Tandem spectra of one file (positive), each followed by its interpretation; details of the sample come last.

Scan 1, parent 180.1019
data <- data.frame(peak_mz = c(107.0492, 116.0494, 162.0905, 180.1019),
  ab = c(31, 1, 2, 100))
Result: Ion formula C10H14NO2+; adduct and structure open. tR 117 s.

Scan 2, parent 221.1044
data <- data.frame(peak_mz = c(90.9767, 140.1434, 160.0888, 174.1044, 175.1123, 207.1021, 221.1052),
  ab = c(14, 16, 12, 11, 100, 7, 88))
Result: No annotation. tR 119 s.

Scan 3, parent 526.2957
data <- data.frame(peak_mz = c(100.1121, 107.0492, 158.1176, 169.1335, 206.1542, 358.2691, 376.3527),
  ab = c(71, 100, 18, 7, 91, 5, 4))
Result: No confident match or formula. tR 122 s.

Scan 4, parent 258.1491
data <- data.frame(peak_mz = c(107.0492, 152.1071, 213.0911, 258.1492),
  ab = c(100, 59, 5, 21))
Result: C16H20NO2+; most likely C16H19NO2 as [M+H]+. No structure assigned. tR 124 s.

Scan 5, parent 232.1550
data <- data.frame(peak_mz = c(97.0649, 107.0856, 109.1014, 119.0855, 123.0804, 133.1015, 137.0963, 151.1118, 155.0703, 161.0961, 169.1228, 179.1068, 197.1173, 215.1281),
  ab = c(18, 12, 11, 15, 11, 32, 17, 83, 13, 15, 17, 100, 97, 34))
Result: Ion formula C11H22NO4+; adduct and structure open. tR 125 s.

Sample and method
Sample origin: Marinobacter
MS platform: Q Exactive
Preparation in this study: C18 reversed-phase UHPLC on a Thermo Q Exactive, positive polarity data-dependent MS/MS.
Title: Bacterial inhibitory zone exp 20190118
Tags: bacteria
MassIVE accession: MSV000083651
